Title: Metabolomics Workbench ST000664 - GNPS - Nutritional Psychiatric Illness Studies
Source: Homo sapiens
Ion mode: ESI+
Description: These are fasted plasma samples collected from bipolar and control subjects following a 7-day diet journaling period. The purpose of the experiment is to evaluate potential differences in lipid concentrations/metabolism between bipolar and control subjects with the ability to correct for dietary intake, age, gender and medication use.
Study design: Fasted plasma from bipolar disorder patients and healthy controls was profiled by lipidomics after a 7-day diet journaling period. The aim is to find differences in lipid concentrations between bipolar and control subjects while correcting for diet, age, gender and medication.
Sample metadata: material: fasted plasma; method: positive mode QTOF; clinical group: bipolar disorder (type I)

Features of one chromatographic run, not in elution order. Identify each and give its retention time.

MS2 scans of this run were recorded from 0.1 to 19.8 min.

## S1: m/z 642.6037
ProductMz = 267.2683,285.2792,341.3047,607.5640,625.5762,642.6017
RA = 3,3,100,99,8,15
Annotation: Lipid: DG 18:0_18:0 (C39H76O5, [M+NH4]+). Eluted at 8.8 min.

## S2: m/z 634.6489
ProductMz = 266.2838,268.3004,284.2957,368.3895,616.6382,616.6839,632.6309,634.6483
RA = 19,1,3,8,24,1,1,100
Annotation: Assigned ions: 616.6382 C42H82NO+, 266.2838 C18H36N+. Ion formula C42H84NO2+; adduct and structure open. (p = 1.00). Eluted at 9.1 min.

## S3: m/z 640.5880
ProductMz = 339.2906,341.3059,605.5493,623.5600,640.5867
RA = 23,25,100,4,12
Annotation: Level 3: DG 18:0_18:1 | C39H74O5 | [M+NH4]+. Eluted at 8.5 min.

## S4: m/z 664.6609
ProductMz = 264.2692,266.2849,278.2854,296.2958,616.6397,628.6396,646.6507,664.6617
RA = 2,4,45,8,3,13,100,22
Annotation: Likely formula C43H85NO3 ([M+H]+, ion C43H86NO3+). Class: Sphingolipids. (p = 0.99). Eluted at 9.1 min.

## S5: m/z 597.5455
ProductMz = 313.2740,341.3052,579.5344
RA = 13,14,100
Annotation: Likely formula C37H72O5 ([M+H]+, ion C37H73O5+). Class: Glycerolipids. (p = 1.00). Eluted at 8.5 min.

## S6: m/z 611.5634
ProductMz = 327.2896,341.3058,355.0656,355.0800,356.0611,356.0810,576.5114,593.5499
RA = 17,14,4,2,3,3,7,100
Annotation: Fragment formulas: 593.5499 C38H73O4+, 341.3058 C21H41O3+, 327.2896 C20H39O3+. Best ion formula, uncertain: C38H75O5+. Eluted at 8.7 min.

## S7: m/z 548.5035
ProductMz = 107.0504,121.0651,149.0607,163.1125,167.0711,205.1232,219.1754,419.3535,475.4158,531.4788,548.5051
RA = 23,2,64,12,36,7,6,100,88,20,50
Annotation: Main product ions: 475.4158 C31H55O3+, 419.3535 C27H47O3+, 167.0711 C9H11O3+, 149.0607 C9H9O2+. Ion formula C35H66NO3+; adduct and structure open. Class: Fatty Acyls. (p = 1.00). Eluted at 8.2 min.

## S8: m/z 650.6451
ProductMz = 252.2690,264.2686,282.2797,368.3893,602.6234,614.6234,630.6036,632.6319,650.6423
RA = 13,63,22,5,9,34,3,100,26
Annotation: Fragments are those of a ceramide. Mass fits Cer 18:1;O2/24:0, C42H83NO3, as [M+H]+. Eluted at 9.0 min.

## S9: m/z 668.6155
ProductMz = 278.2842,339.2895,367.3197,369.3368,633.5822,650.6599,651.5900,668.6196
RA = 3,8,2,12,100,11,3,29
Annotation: Assigned ions: 633.5822 C41H77O4+, 369.3368 C23H45O3+, 339.2895 C21H39O3+. Likely formula C41H78O5 ([M+NH4]+, ion C41H82NO5+). Class: Glycerolipids. (p = 0.98). Eluted at 9.1 min.

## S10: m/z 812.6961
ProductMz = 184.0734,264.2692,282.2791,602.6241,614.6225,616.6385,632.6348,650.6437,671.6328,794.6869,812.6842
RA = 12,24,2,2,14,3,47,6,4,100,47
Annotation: Likely formula C48H93NO8 ([M+H]+, ion C48H94NO8+). Class: Sphingolipids. (p = 1.00). Eluted at 8.5 min.

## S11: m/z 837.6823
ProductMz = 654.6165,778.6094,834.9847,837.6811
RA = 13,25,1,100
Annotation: [M+Na]+ of SM 42:1;O2, C47H95N2O6P. (p = 0.94). Eluted at 8.4 min.

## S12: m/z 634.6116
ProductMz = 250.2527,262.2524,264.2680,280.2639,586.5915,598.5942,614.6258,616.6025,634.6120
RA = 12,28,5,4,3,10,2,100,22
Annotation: Likely formula C41H79NO3 ([M+H]+, ion C41H80NO3+). (p = 0.99). Eluted at 8.4 min.

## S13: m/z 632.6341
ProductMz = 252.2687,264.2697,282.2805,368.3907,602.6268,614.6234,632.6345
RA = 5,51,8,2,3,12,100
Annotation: Ion formula C42H82NO2+; adduct and structure open. Class: Sphingolipids. (p = 1.00). Eluted at 9.0 min.

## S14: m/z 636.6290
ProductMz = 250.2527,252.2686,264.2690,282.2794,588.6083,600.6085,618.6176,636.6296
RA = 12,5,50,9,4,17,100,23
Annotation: Fragments are those of a ceramide. Mass fits Cer 18:1;O2/23:0, C41H81NO3, as [M+H]+. Eluted at 8.8 min.

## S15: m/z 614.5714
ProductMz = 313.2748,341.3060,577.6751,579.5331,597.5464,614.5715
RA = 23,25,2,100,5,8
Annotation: diacylglycerol; DG 16:0_18:0; C37H72O5; [M+NH4]+. Eluted at 8.6 min.

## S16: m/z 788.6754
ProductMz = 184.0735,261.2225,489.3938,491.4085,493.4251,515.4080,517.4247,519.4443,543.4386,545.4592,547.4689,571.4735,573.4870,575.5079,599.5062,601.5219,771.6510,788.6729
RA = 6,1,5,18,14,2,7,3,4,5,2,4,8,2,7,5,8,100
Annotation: [M+NH4]+ of TG 46:4, C49H86O6 (rule-based lipid annotation). Eluted at 9.5 min.

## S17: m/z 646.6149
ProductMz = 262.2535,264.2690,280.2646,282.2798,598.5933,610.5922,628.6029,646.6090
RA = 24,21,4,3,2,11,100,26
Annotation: Likely formula C42H79NO3 ([M+H]+, ion C42H80NO3+). (p = 0.99). Eluted at 8.2 min.

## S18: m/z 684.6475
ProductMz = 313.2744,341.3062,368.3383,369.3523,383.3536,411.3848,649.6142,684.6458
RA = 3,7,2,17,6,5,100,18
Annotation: Assigned ions: 649.6142 C42H81O4+, 411.3848 C26H51O3+, 383.3536 C24H47O3+, 369.3523 C27H45+, 341.3062 C21H41O3+. Best ion formula, uncertain: C42H86NO5+. Eluted at 9.5 min.

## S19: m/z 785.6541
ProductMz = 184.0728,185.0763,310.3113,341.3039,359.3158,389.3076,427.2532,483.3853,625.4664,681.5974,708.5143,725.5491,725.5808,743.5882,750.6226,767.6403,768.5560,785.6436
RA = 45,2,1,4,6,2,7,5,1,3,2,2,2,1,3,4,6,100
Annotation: Lipid: SM 40:2;O2 (C45H89N2O6P, [M+H]+). Eluted at 8.8 min.

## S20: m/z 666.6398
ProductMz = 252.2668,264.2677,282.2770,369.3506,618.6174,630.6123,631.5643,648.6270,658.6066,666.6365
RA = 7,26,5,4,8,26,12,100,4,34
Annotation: Peaks explained: 648.6270 C42H82NO3+, 264.2677 C18H34N+. [M+H]+ of Cer 42:1;O3, C42H83NO4. (p = 0.99). Eluted at 8.8 min.

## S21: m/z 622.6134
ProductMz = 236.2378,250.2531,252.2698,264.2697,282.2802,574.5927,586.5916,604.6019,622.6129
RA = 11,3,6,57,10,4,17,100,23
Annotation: Cer 18:1;O2/22:0, C40H79NO3, [M+H]+; ceramide by its class-specific fragments. Eluted at 8.5 min.

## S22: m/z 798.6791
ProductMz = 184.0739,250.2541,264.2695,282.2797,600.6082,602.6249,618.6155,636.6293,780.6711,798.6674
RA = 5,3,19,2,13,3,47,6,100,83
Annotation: Likely formula C47H91NO8 ([M+H]+, ion C47H92NO8+). Class: Sphingolipids. (p = 1.00). Eluted at 8.3 min.

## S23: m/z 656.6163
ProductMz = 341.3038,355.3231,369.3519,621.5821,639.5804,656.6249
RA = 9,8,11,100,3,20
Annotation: Best ion formula, uncertain: C40H82NO5+. Eluted at 9.2 min.
